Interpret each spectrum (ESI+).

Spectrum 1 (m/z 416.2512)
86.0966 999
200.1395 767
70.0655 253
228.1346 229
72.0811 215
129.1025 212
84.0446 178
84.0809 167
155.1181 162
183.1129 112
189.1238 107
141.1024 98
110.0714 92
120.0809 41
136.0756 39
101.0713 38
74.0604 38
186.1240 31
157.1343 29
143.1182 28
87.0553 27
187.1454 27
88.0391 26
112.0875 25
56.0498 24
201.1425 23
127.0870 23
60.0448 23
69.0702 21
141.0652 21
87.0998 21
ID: Ion C18H34N5O6+, likely [M+H]+ of C18H33N5O6; structure open. Retention time: 136 s.
Assigned peaks: 228.1346 = C10H18N3O3+; 200.1395 = C9H18N3O2+; 189.1238 = C8H17N2O3+; 183.1129 = C9H15N2O2+; 155.1181 = C8H15N2O+; 141.1024 = C7H13N2O+; 129.1025 = C6H13N2O+; 120.0809 = C8H10N+; 110.0714 = C5H8N3+; 86.0966 = C5H12N+; 84.0809 = C5H10N+; 84.0446 = C4H6NO+; 72.0811 = C4H10N+; 70.0655 = C4H8N+

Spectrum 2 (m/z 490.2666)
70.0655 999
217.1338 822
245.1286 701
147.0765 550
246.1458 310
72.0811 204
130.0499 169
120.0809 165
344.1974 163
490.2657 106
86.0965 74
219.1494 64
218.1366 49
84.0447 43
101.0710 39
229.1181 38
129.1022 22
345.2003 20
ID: Ion C24H36N5O6+, likely [M+H]+ of C24H35N5O6; structure open. Class: Polypeptides. Retention time: 133 s.
Assigned peaks: 490.2657 = C24H36N5O6+ precursor; 344.1974 = C19H26N3O3+; 246.1458 = C10H20N3O4+; 245.1286 = C14H17N2O2+; 219.1494 = C13H19N2O+; 217.1338 = C13H17N2O+; 147.0765 = C5H11N2O3+; 130.0499 = C5H8NO3+; 120.0809 = C8H10N+; 86.0965 = C5H12N+; 84.0447 = C4H6NO+; 72.0811 = C4H10N+; 70.0655 = C4H8N+
Candidates for C24H35N5O6 [M+H]+, with the chance of each: CC(C)C(NC(=O)C(Cc1ccccc1)NC(=O)C1CCCN1)C(=O)NC(CCC(N)=O)C(=O)O (in silico) 0.23; other 0.77

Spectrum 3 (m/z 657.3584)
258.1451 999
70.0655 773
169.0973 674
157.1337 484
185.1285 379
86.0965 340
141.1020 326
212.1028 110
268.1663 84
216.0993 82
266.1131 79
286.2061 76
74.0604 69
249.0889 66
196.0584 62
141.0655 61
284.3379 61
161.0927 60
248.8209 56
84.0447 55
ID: Composition C28H49N8O10+; not identified further. Retention time: 128 s.
Assigned peaks: 268.1663 = C13H22N3O3+; 266.1131 = C12H16N3O4+; 258.1451 = C11H20N3O4+; 249.0889 = C13H9N6+; 216.0993 = C9H10N7+; 212.1028 = C9H14N3O3+; 185.1285 = C9H17N2O2+; 169.0973 = C8H13N2O2+; 161.0927 = C6H13N2O3+; 157.1337 = C8H17N2O+; 141.1020 = C7H13N2O+; 141.0655 = C6H9N2O2+; 86.0965 = C5H12N+; 84.0447 = C4H6NO+; 74.0604 = C3H8NO+; 70.0655 = C4H8N+

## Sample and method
Organism: Mus musculus
MS platform: Q Exactive
Extract: methanol-water (1:1)
Method: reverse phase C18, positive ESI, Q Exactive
Material: stomach
Dataset: ABX 3D Mouse Plates 1-16
